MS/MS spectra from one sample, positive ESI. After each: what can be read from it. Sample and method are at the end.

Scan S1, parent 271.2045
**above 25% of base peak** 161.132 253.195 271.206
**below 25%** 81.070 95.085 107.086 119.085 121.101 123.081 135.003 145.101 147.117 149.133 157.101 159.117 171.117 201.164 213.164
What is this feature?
The ion is C19H27O+. Class: Steroids and steroid derivatives. Observed at 7.8 min.
Assigned peaks: 271.206 C19H27O+ precursor | 253.195 C19H25+ (H2O lost) | 213.164 C16H21+ (C3H6O lost) | 201.164 C15H21+ (C4H6O lost) | 171.117 C13H15+ (C6H12O lost) | 161.132 C12H17+ (C7H10O lost) | 159.117 C12H15+ (C7H12O lost) | 157.101 C12H13+ (C7H14O lost) | 149.133 C11H17+ (C8H10O lost) | 147.117 C11H15+ (C8H12O lost) | 145.101 C11H13+ (C8H14O lost) | 123.081 C8H11O+ (C11H16 lost) | 121.101 C9H13+ (C10H14O lost) | 119.085 C9H11+ (C10H16O lost) | 107.086 C8H11+ (C11H16O lost) | 95.085 C7H11+ (C12H16O lost) | 81.070 C6H9+ (C13H18O lost)

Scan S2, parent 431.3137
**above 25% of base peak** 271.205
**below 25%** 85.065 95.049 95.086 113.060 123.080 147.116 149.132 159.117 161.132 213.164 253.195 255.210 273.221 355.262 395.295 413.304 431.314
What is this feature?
The ion is C27H43O4+. Class: Steroids and steroid derivatives. Observed at 7.8 min.
Assigned peaks: 431.314 C27H43O4+ precursor | 413.304 C27H41O3+ (H2O lost) | 355.262 C24H35O2+ (C3H8O2 lost) | 273.221 C19H29O+ (C8H14O3 lost) | 271.205 C19H27O+ (C8H16O3 lost) | 255.210 C19H27+ (C8H16O4 lost) | 253.195 C19H25+ (C8H18O4 lost) | 161.132 C12H17+ | 113.060 C6H9O2+ | 85.065 C5H9O+

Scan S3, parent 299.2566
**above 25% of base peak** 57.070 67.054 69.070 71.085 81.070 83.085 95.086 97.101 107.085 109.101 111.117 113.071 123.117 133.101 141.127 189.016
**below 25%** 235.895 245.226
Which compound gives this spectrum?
The ion is C18H35O3+. Class: Fatty Acyls. Observed at 7.9 min.
Assigned peaks: 245.226 C18H29+ (3 H2O lost) | 141.127 C9H17O+ (C9H18O2 lost) | 133.101 C10H13+ (C8H22O3 lost) | 123.117 C9H15+ (C9H20O3 lost) | 111.117 C8H15+ (C10H20O3 lost) | 109.101 C8H13+ (C10H22O3 lost) | 107.085 C8H11+ (C10H24O3 lost) | 97.101 C7H13+ | 95.086 C7H11+ | 83.085 C6H11+ | 81.070 C6H9+ | 71.085 C5H11+ | 69.070 C5H9+ | 67.054 C5H7+ | 57.070 C4H9+

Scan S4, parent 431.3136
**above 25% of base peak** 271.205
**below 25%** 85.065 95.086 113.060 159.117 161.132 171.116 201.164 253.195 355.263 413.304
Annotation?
The ion is C27H43O4+. Class: Steroids and steroid derivatives. Observed at 7.9 min.
Assigned peaks: 413.304 C27H41O3+ (H2O lost) | 355.263 C24H35O2+ (C3H8O2 lost) | 271.205 C19H27O+ (C8H16O3 lost) | 253.195 C19H25+ (C8H18O4 lost) | 113.060 C6H9O2+ | 85.065 C5H9O+

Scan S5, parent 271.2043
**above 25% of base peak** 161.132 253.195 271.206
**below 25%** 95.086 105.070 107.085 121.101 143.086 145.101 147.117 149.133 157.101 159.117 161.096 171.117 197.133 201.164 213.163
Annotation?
The ion is C19H27O+. Class: Steroids and steroid derivatives. Observed at 7.9 min.
Assigned peaks: 271.206 C19H27O+ precursor | 253.195 C19H25+ (H2O lost) | 213.163 C16H21+ (C3H6O lost) | 201.164 C15H21+ (C4H6O lost) | 197.133 C15H17+ (C4H10O lost) | 171.117 C13H15+ (C6H12O lost) | 161.132 C12H17+ (C7H10O lost) | 161.096 C11H13O+ (C8H14 lost) | 159.117 C12H15+ (C7H12O lost) | 157.101 C12H13+ (C7H14O lost) | 149.133 C11H17+ (C8H10O lost) | 147.117 C11H15+ (C8H12O lost) | 145.101 C11H13+ (C8H14O lost) | 143.086 C11H11+ (C8H16O lost) | 121.101 C9H13+ (C10H14O lost) | 107.085 C8H11+ (C11H16O lost) | 105.070 C8H9+ (C11H18O lost) | 95.086 C7H11+ (C12H16O lost)

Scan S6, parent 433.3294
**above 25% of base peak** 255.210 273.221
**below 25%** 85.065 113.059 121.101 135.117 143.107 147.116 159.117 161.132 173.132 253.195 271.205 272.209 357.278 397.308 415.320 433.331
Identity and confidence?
The ion is C27H45O4+. Observed at 7.9 min.
Assigned peaks: 433.331 C27H45O4+ precursor | 415.320 C27H43O3+ (H2O lost) | 357.278 C24H37O2+ (C3H8O2 lost) | 273.221 C19H29O+ (C8H16O3 lost) | 255.210 C19H27+ (C8H18O4 lost) | 161.132 C12H17+ | 113.059 C6H9O2+

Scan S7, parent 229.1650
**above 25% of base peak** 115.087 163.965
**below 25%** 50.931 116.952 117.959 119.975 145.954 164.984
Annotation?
The ion is C10H21N4O2+. Observed at 8.0 min.
Assigned peaks: 115.087 C5H11N2O+ (C5H10N2O lost)

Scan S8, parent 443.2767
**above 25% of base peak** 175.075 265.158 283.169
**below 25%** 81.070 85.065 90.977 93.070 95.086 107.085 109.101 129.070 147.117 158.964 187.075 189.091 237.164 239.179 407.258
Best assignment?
Ion formula probably C27H39O5+. Observed at 8.0 min.
Assigned peaks: 407.258 C27H35O3+ (2 H2O lost) | 283.169 C19H23O2+ (C8H16O3 lost) | 265.158 C19H21O+ (C8H18O4 lost) | 239.179 C18H23+ | 237.164 C18H21+ | 189.091 C12H13O2+ | 187.075 C12H11O2+ | 175.075 C11H11O2+ | 107.085 C8H11+ | 95.086 C7H11+ | 85.065 C5H9O+

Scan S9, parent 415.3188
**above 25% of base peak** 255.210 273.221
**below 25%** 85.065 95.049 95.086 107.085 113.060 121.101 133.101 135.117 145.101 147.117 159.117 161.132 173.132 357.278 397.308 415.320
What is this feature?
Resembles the [M+H]+ spectrum of Tigogenin (CC1CCC2(OC1)OC1CC3C4CCC5CC(O)CCC5(C)C4CCC3(C)C1C2C, m/z 417.3363); the precursor differs by -H2. So [M+H]+ of C27H42O3. Treat the relationship as a lead only. Observed at 8.0 min.
Assigned peaks: 415.320 C27H43O3+ precursor | 273.221 C19H29O+ (C8H14O2 lost) | 255.210 C19H27+ (C8H16O3 lost) | 173.132 C13H17+ | 161.132 C12H17+ | 159.117 C12H15+ | 147.117 C11H15+ | 145.101 C11H13+ | 135.117 C10H15+ | 133.101 C10H13+ | 121.101 C9H13+ | 107.085 C8H11+ | 95.086 C7H11+

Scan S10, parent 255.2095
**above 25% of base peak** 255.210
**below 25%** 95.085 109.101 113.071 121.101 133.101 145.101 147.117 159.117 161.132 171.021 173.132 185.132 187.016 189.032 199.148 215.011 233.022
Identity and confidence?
The ion is C19H27+. Class: Steroids and steroid derivatives. Observed at 8.0 min.
Assigned peaks: 255.210 C19H27+ precursor | 199.148 C15H19+ (C4H8 lost) | 185.132 C14H17+ (C5H10 lost) | 173.132 C13H17+ (C6H10 lost) | 161.132 C12H17+ (C7H10 lost) | 159.117 C12H15+ (C7H12 lost) | 147.117 C11H15+ (C8H12 lost) | 145.101 C11H13+ (C8H14 lost) | 133.101 C10H13+ (C9H14 lost) | 121.101 C9H13+ (C10H14 lost) | 109.101 C8H13+ (C11H14 lost) | 95.085 C7H11+ (C12H16 lost)

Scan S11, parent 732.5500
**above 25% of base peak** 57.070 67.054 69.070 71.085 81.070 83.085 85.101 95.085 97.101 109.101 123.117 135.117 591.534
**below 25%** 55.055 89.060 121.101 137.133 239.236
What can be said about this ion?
[M+H]+ of PE 35:1, C40H78NO8P (rule-based lipid annotation). Observed at 8.0 min.
Assigned peaks: 591.534 C38H71O4+ (C2H8NO4P lost) | 239.236 C16H31O+ | 137.133 C10H17+ | 135.117 C10H15+ | 123.117 C9H15+ | 121.101 C9H13+ | 109.101 C8H13+ | 97.101 C7H13+ | 95.085 C7H11+ | 85.101 C6H13+ | 83.085 C6H11+ | 81.070 C6H9+ | 71.085 C5H11+ | 69.070 C5H9+ | 67.054 C5H7+ | 57.070 C4H9+ | 55.055 C4H7+

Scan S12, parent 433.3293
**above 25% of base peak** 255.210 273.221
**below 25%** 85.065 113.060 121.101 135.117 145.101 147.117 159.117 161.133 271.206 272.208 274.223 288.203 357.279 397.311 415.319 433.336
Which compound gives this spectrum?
The ion is C27H45O4+. Observed at 8.0 min.
Assigned peaks: 433.336 C27H45O4+ precursor | 415.319 C27H43O3+ (H2O lost) | 357.279 C24H37O2+ (C3H8O2 lost) | 273.221 C19H29O+ (C8H16O3 lost) | 255.210 C19H27+ (C8H18O4 lost) | 161.133 C12H17+ | 113.060 C6H9O2+

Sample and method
Source: Capra hircus
MS platform: Q Exactive
Sample metadata: material: feces; extract: 50% methanol; method: LC-MS/MS, Q Exactive, DDA
Project: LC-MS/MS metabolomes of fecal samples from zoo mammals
